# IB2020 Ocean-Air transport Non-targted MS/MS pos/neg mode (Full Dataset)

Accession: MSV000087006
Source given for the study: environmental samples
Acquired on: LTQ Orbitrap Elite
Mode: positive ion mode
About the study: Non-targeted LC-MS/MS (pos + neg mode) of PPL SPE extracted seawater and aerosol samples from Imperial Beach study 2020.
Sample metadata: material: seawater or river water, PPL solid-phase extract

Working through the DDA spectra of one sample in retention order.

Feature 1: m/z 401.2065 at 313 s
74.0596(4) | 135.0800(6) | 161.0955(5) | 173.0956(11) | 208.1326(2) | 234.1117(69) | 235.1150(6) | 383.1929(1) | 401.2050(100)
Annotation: Ion C22H29N2O5+, likely [M+H]+ of C22H28N2O5; structure open. Estimated probability 0.87.
Ranked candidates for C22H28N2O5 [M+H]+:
  CC(Cc1ccc(OCC2CNC(=O)O2)cc1)NCC(O)COc1ccccc1 (in silico) (20%)
  something else (80%)
Annotated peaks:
  401.2050 C22H29N2O5+ (precursor)
  234.1117 C13H16NO3+
  173.0956 C12H13O+
  161.0955 C11H13O+
  135.0800 C9H11O+
  74.0596 C3H8NO+

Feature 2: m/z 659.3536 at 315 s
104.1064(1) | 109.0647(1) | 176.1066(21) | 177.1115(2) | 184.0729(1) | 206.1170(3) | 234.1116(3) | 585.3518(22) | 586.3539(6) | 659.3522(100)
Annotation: Not annotated.

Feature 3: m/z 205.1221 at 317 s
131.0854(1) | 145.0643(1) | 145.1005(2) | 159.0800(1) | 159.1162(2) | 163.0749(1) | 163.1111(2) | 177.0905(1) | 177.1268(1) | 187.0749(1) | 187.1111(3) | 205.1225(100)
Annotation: Ion formula C13H17O2+; adduct and structure open. Estimated probability 1.00.
Annotated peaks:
  205.1225 C13H17O2+ (precursor)
  187.1111 C13H15O+ (H2O lost)
  177.1268 C12H17O+ (CO lost)
  177.0905 C11H13O2+ (C2H4 lost)
  163.1111 C11H15O+ (C2H2O lost)
  163.0749 C10H11O2+ (C3H6 lost)
  159.1162 C12H15+ (CH2O2 lost)
  159.0800 C11H11O+ (C2H6O lost)
  145.1005 C11H13+ (C2H4O2 lost)
  145.0643 C10H9O+ (C3H8O lost)
  131.0854 C10H11+ (C3H6O2 lost)

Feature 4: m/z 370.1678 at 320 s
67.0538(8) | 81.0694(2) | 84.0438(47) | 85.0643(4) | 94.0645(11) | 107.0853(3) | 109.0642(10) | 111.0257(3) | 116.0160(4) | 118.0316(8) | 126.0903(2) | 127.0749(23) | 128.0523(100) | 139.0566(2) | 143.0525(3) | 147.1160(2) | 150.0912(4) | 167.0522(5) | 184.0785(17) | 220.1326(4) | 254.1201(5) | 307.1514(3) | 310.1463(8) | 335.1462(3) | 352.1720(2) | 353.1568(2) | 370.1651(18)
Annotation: Ion C18H28NO5S+, likely [M+H]+ of C18H27NO5S; structure open. Estimated probability 0.84.
Annotated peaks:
  370.1651 C18H28NO5S+ (precursor)
  310.1463 C16H24NO3S+ (C2H4O2 lost)
  254.1201 C13H20NO2S+
  220.1326 C13H18NO2+
  184.0785 C9H14NOS+
  167.0522 C9H11OS+
  128.0523 C6H10NS+
  127.0749 C7H11O2+
  118.0316 C4H8NOS+
  116.0160 C4H6NOS+
  109.0642 C7H9O+
  94.0645 C6H8N+
  84.0438 C4H6NO+
  67.0538 C5H7+

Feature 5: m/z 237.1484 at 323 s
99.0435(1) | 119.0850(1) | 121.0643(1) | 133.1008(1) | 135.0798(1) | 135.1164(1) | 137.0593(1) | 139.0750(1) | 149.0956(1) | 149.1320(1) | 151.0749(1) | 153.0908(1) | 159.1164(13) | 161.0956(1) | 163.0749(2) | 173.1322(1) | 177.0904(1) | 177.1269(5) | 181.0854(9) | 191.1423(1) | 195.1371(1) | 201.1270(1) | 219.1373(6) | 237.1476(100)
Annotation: Ion formula C14H21O3+; adduct and structure open. Estimated probability 1.00.
Annotated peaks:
  237.1476 C14H21O3+ (precursor)
  219.1373 C14H19O2+ (H2O lost)
  201.1270 C14H17O+ (2 H2O lost)
  191.1423 C13H19O+ (CH2O2 lost)
  181.0854 C10H13O3+ (C4H8 lost)
  177.1269 C12H17O+ (C2H4O2 lost)
  177.0904 C11H13O2+ (C3H8O lost)
  173.1322 C13H17+ (CH2O2 + H2O lost)
  163.0749 C10H11O2+ (C4H10O lost)
  161.0956 C11H13O+ (C3H8O2 lost)
  159.1164 C12H15+ (C2H6O3 lost)
  153.0908 C9H13O2+ (C5H8O lost)
  151.0749 C9H11O2+ (C5H10O lost)
  149.1320 C11H17+ (C3H4O3 lost)
  149.0956 C10H13O+ (C4H8O2 lost)
  139.0750 C8H11O2+ (C6H10O lost)
  137.0593 C8H9O2+
  135.1164 C10H15+
  135.0798 C9H11O+
  133.1008 C10H13+
  121.0643 C8H9O+
  119.0850 C9H11+
  99.0435 C5H7O2+

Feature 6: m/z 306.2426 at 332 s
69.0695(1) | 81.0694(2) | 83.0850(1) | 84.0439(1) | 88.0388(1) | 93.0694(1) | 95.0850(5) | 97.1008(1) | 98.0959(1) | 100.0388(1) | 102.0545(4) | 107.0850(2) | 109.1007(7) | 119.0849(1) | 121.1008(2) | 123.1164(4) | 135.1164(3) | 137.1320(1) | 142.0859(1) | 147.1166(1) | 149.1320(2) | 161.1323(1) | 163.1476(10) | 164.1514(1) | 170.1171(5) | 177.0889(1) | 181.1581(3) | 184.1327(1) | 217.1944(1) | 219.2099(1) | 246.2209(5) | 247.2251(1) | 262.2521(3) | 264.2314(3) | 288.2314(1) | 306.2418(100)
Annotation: Ion formula C19H32NO2+; adduct and structure open. Estimated probability 0.99.
Annotated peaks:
  306.2418 C19H32NO2+ (precursor)
  288.2314 C19H30NO+ (H2O lost)
  264.2314 C17H30NO+ (C2H2O lost)
  262.2521 C18H32N+ (CO2 lost)
  246.2209 C17H28N+ (C2H4O2 lost)
  219.2099 C16H27+ (C3H5NO2 lost)
  217.1944 C16H25+ (C3H7NO2 lost)
  184.1327 C10H18NO2+
  181.1581 C12H21O+
  170.1171 C9H16NO2+
  163.1476 C12H19+
  161.1323 C12H17+
  149.1320 C11H17+
  147.1166 C11H15+
  142.0859 C7H12NO2+
  137.1320 C10H17+
  135.1164 C10H15+
  123.1164 C9H15+
  121.1008 C9H13+
  119.0849 C9H11+
  109.1007 C8H13+
  107.0850 C8H11+
  102.0545 C4H8NO2+
  100.0388 C4H6NO2+
  98.0959 C6H12N+
  97.1008 C7H13+
  95.0850 C7H11+
  93.0694 C7H9+
  88.0388 C3H6NO2+
  84.0439 C4H6NO+
  83.0850 C6H11+
  81.0694 C6H9+
  69.0695 C5H9+

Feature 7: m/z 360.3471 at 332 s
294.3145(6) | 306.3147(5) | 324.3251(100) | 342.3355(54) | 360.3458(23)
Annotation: Ion C21H46NO3+, likely [M+H]+ of C21H45NO3; structure open. Estimated probability 0.98.
Annotated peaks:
  360.3458 C21H46NO3+ (precursor)
  342.3355 C21H44NO2+ (H2O lost)
  324.3251 C21H42NO+ (2 H2O lost)
  306.3147 C21H40N+ (3 H2O lost)
  294.3145 C20H40N+ (CH6O3 lost)

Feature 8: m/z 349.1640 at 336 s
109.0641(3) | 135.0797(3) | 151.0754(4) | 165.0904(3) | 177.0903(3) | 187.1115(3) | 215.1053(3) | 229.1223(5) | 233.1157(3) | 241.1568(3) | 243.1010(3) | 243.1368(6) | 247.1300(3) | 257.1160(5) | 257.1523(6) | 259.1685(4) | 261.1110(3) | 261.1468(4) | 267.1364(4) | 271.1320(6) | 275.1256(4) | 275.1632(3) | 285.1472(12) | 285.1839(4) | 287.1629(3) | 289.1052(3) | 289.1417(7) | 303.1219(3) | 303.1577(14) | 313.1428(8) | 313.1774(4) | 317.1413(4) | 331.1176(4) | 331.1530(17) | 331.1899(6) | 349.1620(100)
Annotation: Ion C19H25O6+, likely [M+H]+ of C19H24O6; structure open. Estimated probability 0.85.
Annotated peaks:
  349.1620 C19H25O6+ (precursor)
  331.1530 C19H23O5+ (H2O lost)
  313.1428 C19H21O4+ (2 H2O lost)
  303.1577 C18H23O4+ (CH2O2 lost)
  303.1219 C17H19O5+ (C2H6O lost)
  289.1417 C17H21O4+ (C2H4O2 lost)
  289.1052 C16H17O5+ (C3H8O lost)
  287.1629 C18H23O3+ (CH2O3 lost)
  285.1472 C18H21O3+ (CH2O2 + H2O lost)
  275.1632 C17H23O3+ (C2H2O3 lost)
  271.1320 C17H19O3+ (C2H6O3 lost)
  267.1364 C18H19O2+ (CH6O4 lost)
  261.1468 C16H21O3+ (C3H4O3 lost)
  261.1110 C15H17O4+ (C4H8O2 lost)
  259.1685 C17H23O2+ (C2H2O4 lost)
  257.1523 C17H21O2+ (C2H4O4 lost)
  257.1160 C16H17O3+ (C3H8O3 lost)
  243.1368 C16H19O2+
  243.1010 C15H15O3+
  241.1568 C17H21O+
  233.1157 C14H17O3+
  229.1223 C15H17O2+
  215.1053 C14H15O2+
  187.1115 C13H15O+
  177.0903 C11H13O2+
  165.0904 C10H13O2+
  151.0754 C9H11O2+
  135.0797 C9H11O+
  109.0641 C7H9O+

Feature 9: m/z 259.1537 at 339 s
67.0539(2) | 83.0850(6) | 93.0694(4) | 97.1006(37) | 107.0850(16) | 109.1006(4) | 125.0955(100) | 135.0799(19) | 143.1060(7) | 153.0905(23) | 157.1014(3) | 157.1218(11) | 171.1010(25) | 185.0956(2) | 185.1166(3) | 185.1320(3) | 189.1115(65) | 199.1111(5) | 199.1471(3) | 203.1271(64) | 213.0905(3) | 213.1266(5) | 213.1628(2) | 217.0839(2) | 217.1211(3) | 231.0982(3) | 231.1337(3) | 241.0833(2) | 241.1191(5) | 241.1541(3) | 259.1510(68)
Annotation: Ion C13H23O5+, likely [M+H]+ of C13H22O5; structure open. Estimated probability 0.70.
Annotated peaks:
  259.1510 C13H23O5+ (precursor)
  203.1271 C10H19O4+ (C3H4O lost)
  189.1115 C9H17O4+ (C4H6O lost)
  171.1010 C9H15O3+ (C4H8O2 lost)
  157.1218 C9H17O2+
  153.0905 C9H13O2+
  143.1060 C8H15O2+
  135.0799 C9H11O+
  125.0955 C8H13O+
  107.0850 C8H11+
  97.1006 C7H13+
  83.0850 C6H11+

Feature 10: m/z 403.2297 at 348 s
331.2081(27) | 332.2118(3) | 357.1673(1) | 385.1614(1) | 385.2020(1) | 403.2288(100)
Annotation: Ion formula C18H36NaO8+; adduct and structure open. Estimated probability 0.92.
Annotated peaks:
  403.2288 C18H36NaO8+ (precursor)
  331.2081 C15H32NaO6+ (C3H4O2 lost)

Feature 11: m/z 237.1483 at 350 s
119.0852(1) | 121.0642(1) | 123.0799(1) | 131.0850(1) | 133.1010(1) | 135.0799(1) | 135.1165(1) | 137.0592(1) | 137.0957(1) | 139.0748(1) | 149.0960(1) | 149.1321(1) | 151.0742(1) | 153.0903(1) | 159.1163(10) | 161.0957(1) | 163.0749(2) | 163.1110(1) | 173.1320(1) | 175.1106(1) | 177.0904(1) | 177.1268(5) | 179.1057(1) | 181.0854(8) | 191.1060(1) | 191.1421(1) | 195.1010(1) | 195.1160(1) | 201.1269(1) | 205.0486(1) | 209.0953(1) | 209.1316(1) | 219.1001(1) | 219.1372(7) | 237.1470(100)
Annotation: Ion formula C14H21O3+; adduct and structure open. Estimated probability 1.00.
Annotated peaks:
  237.1470 C14H21O3+ (precursor)
  219.1372 C14H19O2+ (H2O lost)
  201.1269 C14H17O+ (2 H2O lost)
  195.1010 C11H15O3+ (C3H6 lost)
  191.1421 C13H19O+ (CH2O2 lost)
  191.1060 C12H15O2+ (C2H6O lost)
  181.0854 C10H13O3+ (C4H8 lost)
  179.1057 C11H15O2+ (C3H6O lost)
  177.1268 C12H17O+ (C2H4O2 lost)
  177.0904 C11H13O2+ (C3H8O lost)
  175.1106 C12H15O+ (C2H6O2 lost)
  173.1320 C13H17+ (CH2O2 + H2O lost)
  163.1110 C11H15O+ (C3H6O2 lost)
  163.0749 C10H11O2+ (C4H10O lost)
  161.0957 C11H13O+ (C3H8O2 lost)
  159.1163 C12H15+ (C2H6O3 lost)
  153.0903 C9H13O2+ (C5H8O lost)
  151.0742 C9H11O2+ (C5H10O lost)
  149.1321 C11H17+ (C3H4O3 lost)
  149.0960 C10H13O+ (C4H8O2 lost)
  139.0748 C8H11O2+ (C6H10O lost)
  137.0957 C9H13O+
  137.0592 C8H9O2+
  135.1165 C10H15+
  135.0799 C9H11O+
  133.1010 C10H13+
  131.0850 C10H11+
  123.0799 C8H11O+
  121.0642 C8H9O+
  119.0852 C9H11+

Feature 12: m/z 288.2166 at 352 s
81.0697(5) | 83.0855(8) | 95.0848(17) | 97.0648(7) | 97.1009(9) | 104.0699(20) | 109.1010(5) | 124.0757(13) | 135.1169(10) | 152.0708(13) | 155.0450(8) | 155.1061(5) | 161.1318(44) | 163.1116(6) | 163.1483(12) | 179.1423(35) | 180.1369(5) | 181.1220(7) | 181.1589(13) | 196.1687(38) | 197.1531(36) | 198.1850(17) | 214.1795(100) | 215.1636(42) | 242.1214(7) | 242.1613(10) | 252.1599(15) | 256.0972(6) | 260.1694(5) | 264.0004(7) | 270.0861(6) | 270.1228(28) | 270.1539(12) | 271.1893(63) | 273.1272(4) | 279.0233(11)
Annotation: Ion formula C15H30NO4+; adduct and structure open. Estimated probability 0.98.
Annotated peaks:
  271.1893 C15H27O4+ (NH3 lost)
  215.1636 C12H23O3+ (C3H7NO lost)
  214.1795 C12H24NO2+ (C3H6O2 lost)
  198.1850 C12H24NO+ (C3H6O3 lost)
  197.1531 C12H21O2+ (C3H9NO2 lost)
  196.1687 C12H22NO+ (C3H8O3 lost)
  181.1589 C12H21O+
  179.1423 C12H19O+
  163.1483 C12H19+
  161.1318 C12H17+
  155.1061 C9H15O2+
  152.0708 C8H10NO2+
  135.1169 C10H15+
  124.0757 C7H10NO+
  109.1010 C8H13+
  104.0699 C4H10NO2+
  97.1009 C7H13+
  97.0648 C6H9O+
  95.0848 C7H11+
  83.0855 C6H11+
  81.0697 C6H9+

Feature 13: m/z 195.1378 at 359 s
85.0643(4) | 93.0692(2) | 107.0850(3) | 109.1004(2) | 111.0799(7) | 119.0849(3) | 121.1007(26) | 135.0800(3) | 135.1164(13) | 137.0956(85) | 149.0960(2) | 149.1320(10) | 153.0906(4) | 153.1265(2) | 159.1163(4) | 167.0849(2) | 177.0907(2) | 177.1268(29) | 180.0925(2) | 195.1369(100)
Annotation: Ion formula C12H19O2+; adduct and structure open. Estimated probability 1.00.
Annotated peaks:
  195.1369 C12H19O2+ (precursor)
  177.1268 C12H17O+ (H2O lost)
  159.1163 C12H15+ (2 H2O lost)
  153.0906 C9H13O2+ (C3H6 lost)
  149.1320 C11H17+ (CH2O2 lost)
  137.0956 C9H13O+ (C3H6O lost)
  135.1164 C10H15+ (C2H4O2 lost)
  135.0800 C9H11O+ (C3H8O lost)
  121.1007 C9H13+ (C3H6O2 lost)
  111.0799 C7H11O+ (C5H8O lost)
  107.0850 C8H11+ (C4H8O2 lost)
  85.0643 C5H9O+

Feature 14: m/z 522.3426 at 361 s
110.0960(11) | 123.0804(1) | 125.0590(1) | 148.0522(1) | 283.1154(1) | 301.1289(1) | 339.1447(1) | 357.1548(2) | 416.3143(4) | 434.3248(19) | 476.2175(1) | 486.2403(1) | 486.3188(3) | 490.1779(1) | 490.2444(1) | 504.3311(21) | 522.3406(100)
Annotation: Formula only (level 4): C29H47NO7, [M+H]+.
Annotated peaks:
  522.3406 C29H48NO7+ (precursor)
  504.3311 C29H46NO6+ (H2O lost)
  486.3188 C29H44NO5+ (2 H2O lost)
  434.3248 C26H44NO4+ (C3H4O3 lost)
  416.3143 C26H42NO3+
  123.0804 C8H11O+
  110.0960 C7H12N+

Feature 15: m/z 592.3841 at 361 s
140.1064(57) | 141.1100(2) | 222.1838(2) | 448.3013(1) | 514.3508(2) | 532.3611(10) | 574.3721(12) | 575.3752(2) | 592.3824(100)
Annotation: Ion formula C33H54NO8+; adduct and structure open. Estimated probability 0.91.
Annotated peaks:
  592.3824 C33H54NO8+ (precursor)
  574.3721 C33H52NO7+ (H2O lost)
  532.3611 C31H50NO6+ (C2H4O2 lost)
  140.1064 C8H14NO+

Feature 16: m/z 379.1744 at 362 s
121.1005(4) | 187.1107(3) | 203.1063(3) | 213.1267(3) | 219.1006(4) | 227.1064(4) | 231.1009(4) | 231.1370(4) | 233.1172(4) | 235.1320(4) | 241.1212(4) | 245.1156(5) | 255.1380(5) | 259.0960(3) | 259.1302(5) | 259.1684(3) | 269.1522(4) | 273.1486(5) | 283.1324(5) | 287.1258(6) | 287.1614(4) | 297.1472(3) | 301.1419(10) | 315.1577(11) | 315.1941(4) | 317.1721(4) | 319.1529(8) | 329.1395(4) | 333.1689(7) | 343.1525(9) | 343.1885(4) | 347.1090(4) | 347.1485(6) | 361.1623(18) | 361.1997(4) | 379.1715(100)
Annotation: Ion C20H27O7+, likely [M+H]+ of C20H26O7; structure open. Estimated probability 0.91.
Annotated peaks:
  379.1715 C20H27O7+ (precursor)
  361.1623 C20H25O6+ (H2O lost)
  347.1485 C19H23O6+ (CH4O lost)
  343.1525 C20H23O5+ (2 H2O lost)
  333.1689 C19H25O5+ (CH2O2 lost)
  319.1529 C18H23O5+ (C2H4O2 lost)
  315.1577 C19H23O4+ (CH2O2 + H2O lost)
  301.1419 C18H21O4+ (C2H6O3 lost)
  297.1472 C19H21O3+ (CH6O4 lost)
  287.1258 C17H19O4+ (C3H8O3 lost)
  283.1324 C18H19O3+ (C2H8O4 lost)
  269.1522 C18H21O2+
  259.1684 C17H23O2+
  259.0960 C15H15O4+
  245.1156 C15H17O3+
  241.1212 C16H17O2+
  235.1320 C14H19O3+
  233.1172 C14H17O3+
  231.1370 C15H19O2+
  231.1009 C14H15O3+
  227.1064 C15H15O2+
  219.1006 C13H15O3+
  213.1267 C15H17O+
  203.1063 C13H15O2+
  187.1107 C13H15O+
  121.1005 C9H13+

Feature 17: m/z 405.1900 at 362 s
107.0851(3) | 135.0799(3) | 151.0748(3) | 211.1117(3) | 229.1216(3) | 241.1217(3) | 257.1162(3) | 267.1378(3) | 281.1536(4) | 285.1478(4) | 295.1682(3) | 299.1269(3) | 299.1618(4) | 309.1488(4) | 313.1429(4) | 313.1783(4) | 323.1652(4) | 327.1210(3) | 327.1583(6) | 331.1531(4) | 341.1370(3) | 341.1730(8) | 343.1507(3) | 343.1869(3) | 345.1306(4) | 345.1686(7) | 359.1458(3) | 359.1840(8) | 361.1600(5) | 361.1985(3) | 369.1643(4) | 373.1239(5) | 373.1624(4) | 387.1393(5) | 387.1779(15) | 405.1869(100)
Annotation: Ion C22H29O7+, likely [M+H]+ of C22H28O7; structure open. Class: Prenol lipids. Estimated probability 0.96.
Annotated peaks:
  405.1869 C22H29O7+ (precursor)
  387.1779 C22H27O6+ (H2O lost)
  373.1624 C21H25O6+ (CH4O lost)
  361.1985 C21H29O5+ (CO2 lost)
  359.1840 C21H27O5+ (CH2O2 lost)
  345.1686 C20H25O5+ (C2H4O2 lost)
  341.1730 C21H25O4+ (CH2O2 + H2O lost)
  341.1370 C20H21O5+ (C2H8O2 lost)
  331.1531 C19H23O5+ (C3H6O2 lost)
  327.1583 C20H23O4+ (C2H6O3 lost)
  327.1210 C19H19O5+ (C3H10O2 lost)
  313.1783 C20H25O3+ (C2H4O4 lost)
  313.1429 C19H21O4+ (C3H8O3 lost)
  299.1269 C18H19O4+
  295.1682 C20H23O2+
  285.1478 C18H21O3+
  267.1378 C18H19O2+
  257.1162 C16H17O3+
  241.1217 C16H17O2+
  229.1216 C15H17O2+
  211.1117 C15H15O+
  151.0748 C9H11O2+
  135.0799 C9H11O+
  107.0851 C8H11+

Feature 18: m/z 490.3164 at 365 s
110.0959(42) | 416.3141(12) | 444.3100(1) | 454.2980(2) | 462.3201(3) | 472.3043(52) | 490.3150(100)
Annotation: Ion formula C28H44NO6+; adduct and structure open. Estimated probability 1.00.
Ranked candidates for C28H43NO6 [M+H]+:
  Borrelidin, CC1CC(C)CC(C)C(O)C(C#N)=CC=CCC(C2CCCC2C(=O)O)OC(=O)CC(O)C(C)C1 (14%)
  something else (86%)
Annotated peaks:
  490.3150 C28H44NO6+ (precursor)
  472.3043 C28H42NO5+ (H2O lost)
  462.3201 C27H44NO5+ (CO lost)
  416.3141 C26H42NO3+ (C2H2O3 lost)
  110.0959 C7H12N+
